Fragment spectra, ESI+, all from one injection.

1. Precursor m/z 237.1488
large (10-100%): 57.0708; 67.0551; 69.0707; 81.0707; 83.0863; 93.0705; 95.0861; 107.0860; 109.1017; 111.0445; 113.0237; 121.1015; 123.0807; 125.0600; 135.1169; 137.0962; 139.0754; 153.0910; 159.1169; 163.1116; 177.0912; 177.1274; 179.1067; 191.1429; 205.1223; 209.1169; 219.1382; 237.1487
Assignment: The ion is C14H21O3+. tR 10.8 min.

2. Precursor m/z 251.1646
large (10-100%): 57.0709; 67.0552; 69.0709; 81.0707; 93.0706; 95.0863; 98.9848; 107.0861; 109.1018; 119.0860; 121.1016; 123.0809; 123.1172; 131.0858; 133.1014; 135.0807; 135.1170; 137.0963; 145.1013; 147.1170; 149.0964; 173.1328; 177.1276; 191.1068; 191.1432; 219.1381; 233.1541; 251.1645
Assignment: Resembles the [M+H]+ spectrum of Methyl jasmonate (CCC=CCC1C(=O)CCC1CC(=O)OC, m/z 225.1485); the precursor differs by +C2H2. So [M+H]+ of C15H22O3. The formula is firmer than the structure. tR 10.9 min.

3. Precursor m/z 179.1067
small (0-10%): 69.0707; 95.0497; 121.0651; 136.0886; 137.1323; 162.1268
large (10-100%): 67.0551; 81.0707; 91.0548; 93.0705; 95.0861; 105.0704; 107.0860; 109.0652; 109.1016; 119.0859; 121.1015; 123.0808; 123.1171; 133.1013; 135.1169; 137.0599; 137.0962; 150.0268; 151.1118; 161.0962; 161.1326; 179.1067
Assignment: The ion is C11H15O2+. Likely class: Organooxygen compounds. May be an in-source fragment. tR 10.8 min.

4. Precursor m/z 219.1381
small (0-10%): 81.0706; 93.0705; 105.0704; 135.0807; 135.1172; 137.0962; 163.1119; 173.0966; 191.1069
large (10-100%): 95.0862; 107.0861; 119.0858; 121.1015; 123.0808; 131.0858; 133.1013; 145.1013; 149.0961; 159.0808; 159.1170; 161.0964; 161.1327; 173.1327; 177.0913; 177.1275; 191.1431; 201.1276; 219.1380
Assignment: The ion is C14H19O2+. tR 10.9 min.

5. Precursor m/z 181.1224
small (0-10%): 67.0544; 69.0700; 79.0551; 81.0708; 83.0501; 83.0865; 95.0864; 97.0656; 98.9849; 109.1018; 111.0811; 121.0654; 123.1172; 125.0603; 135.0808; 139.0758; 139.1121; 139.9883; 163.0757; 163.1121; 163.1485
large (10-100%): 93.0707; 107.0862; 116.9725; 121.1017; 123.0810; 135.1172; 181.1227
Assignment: The ion is C11H17O2+. May be an in-source fragment. tR 10.8 min.

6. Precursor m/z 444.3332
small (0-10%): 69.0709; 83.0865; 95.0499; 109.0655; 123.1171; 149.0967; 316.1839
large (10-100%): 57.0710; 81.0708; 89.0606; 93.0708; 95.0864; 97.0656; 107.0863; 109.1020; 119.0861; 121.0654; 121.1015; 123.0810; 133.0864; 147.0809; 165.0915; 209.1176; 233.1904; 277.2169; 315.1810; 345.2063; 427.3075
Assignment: Likely formula C24H42O6 ([M+NH4]+, ion C24H46NO6+). tR 10.8 min.
Chance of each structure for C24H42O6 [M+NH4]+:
CC(C)(C)CC(C)(C)c1ccc(OCCOCCOCCOCCOCCO)cc1: 0.53
not listed: 0.47

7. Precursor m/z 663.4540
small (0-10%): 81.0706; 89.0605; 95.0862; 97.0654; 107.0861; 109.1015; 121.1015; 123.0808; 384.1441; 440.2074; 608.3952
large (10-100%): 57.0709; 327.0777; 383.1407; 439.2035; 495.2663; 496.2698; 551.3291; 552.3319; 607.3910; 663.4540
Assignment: C42H63O4P, [M+H]+: Tris(2,4-di-tert-butylphenyl)phosphate or an isomer (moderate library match). CC(C)(C)c1ccc(OP(=O)(Oc2ccc(C(C)(C)C)cc2C(C)(C)C)Oc2ccc(C(C)(C)C)cc2C(C)(C)C)c(C(C)(C)C)c1. Belongs to Organic acids and derivatives / Organic phosphoric acids and derivatives. tR 10.9 min.

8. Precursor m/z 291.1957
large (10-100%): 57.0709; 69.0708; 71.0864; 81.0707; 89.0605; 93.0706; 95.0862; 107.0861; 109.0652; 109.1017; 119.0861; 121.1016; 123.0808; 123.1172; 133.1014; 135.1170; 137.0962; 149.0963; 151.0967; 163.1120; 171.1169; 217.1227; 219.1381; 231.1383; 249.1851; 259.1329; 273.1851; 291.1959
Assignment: The ion is C18H27O3+. tR 10.8 min.

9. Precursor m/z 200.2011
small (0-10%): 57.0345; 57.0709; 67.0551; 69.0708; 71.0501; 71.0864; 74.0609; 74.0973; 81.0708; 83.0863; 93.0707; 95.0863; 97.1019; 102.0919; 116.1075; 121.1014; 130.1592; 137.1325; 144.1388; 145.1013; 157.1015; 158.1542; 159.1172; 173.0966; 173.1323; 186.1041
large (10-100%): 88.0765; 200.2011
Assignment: Likely formula C12H25NO ([M+H]+, ion C12H26NO+). tR 10.9 min.
Chance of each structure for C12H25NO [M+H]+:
Dodecanamide, CCCCCCCCCCCC(N)=O: 0.28
N,N-Dimethyldecanamide, CCCCCCCCCC(=O)N(C)C: 0.07
not listed: 0.65

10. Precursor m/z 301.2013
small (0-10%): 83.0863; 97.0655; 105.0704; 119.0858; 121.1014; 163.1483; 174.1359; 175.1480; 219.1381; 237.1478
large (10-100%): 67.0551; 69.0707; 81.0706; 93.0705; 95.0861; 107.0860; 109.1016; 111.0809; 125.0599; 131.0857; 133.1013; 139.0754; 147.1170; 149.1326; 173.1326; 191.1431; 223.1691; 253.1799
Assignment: Likely formula C16H28O5 ([M+H]+, ion C16H29O5+). tR 10.7 min.

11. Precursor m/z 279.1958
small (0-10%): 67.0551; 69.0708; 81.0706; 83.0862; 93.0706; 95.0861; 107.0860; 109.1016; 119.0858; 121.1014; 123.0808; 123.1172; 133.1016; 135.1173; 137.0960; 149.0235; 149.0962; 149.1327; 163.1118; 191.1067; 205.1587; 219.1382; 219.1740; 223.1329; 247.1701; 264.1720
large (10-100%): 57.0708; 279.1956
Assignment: The ion is C17H27O3+. tR 10.8 min.

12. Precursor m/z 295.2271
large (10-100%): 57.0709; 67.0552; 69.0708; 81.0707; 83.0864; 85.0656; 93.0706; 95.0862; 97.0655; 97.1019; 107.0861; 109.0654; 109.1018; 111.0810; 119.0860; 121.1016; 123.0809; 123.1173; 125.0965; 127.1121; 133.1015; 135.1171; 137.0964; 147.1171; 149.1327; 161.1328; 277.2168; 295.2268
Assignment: The ion is C18H31O3+. tR 10.9 min.

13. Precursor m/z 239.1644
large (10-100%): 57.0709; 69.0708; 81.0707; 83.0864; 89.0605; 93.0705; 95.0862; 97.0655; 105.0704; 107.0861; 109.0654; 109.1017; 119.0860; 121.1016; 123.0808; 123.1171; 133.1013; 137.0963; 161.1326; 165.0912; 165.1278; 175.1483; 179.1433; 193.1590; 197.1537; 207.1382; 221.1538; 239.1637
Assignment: The ion is C14H23O3+. tR 10.8 min.

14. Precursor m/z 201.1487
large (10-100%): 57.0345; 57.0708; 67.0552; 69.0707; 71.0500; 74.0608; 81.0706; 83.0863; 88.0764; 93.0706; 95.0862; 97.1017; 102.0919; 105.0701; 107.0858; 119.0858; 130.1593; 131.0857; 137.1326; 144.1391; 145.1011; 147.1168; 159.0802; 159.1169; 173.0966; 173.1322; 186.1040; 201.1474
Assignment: Likely formula C11H20O3 ([M+H]+, ion C11H21O3+). tR 10.7 min.

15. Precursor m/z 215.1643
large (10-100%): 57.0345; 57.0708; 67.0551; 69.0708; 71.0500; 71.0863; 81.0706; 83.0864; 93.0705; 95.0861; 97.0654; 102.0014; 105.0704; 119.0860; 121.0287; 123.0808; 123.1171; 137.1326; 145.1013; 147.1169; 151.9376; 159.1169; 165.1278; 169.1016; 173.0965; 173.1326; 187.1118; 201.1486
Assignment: Likely formula C12H22O3 ([M+H]+, ion C12H23O3+). tR 10.8 min.

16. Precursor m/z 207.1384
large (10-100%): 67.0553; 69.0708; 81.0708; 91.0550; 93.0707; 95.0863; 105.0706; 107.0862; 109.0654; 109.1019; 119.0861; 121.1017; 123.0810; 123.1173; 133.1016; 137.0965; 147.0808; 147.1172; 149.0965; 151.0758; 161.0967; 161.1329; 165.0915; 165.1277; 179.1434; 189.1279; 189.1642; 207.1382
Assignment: The ion is C13H19O2+. tR 10.8 min.

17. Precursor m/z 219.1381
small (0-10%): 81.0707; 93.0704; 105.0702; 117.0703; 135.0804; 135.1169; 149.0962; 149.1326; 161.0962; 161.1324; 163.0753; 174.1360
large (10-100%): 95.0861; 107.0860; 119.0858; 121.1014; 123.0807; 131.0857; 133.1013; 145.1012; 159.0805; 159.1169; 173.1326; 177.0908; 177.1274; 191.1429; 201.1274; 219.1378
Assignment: The ion is C14H19O2+. tR 10.7 min.

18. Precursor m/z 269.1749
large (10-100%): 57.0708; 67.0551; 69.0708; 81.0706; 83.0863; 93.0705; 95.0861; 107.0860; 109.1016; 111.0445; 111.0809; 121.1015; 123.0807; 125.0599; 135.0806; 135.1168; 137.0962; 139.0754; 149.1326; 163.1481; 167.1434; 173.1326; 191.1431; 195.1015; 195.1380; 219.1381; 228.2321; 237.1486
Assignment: Likely formula C15H24O4 ([M+H]+, ion C15H25O4+). tR 10.7 min.

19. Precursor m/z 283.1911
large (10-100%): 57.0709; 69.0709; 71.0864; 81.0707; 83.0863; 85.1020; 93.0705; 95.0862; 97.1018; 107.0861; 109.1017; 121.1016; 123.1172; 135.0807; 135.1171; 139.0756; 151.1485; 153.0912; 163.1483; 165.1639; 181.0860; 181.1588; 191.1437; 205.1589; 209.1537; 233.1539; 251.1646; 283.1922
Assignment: The ion is C16H27O4+. tR 10.8 min.

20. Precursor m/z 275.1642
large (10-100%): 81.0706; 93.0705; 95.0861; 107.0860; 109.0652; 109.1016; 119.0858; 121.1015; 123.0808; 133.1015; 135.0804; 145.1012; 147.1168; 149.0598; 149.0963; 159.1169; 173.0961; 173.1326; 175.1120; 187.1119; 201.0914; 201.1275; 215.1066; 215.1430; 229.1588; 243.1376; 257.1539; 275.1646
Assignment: The ion is C17H23O3+. tR 10.8 min.

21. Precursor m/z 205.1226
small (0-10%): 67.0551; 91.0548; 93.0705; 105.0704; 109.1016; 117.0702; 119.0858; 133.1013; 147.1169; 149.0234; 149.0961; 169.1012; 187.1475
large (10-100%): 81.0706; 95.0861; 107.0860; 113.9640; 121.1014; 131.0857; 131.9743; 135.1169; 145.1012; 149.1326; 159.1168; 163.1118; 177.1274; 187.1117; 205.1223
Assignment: The ion is C13H17O2+. tR 10.7 min.

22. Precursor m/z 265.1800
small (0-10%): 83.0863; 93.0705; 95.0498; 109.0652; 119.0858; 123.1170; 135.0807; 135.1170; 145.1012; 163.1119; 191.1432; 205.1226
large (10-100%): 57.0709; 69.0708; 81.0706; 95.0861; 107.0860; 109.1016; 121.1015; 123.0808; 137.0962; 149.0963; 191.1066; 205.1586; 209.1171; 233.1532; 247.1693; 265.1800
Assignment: The ion is C16H25O3+. tR 10.9 min.

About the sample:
Source given for the study: environmental samples
Material: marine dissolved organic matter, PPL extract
Extract: PPL solid-phase extraction
Method: laboratory 12
Project: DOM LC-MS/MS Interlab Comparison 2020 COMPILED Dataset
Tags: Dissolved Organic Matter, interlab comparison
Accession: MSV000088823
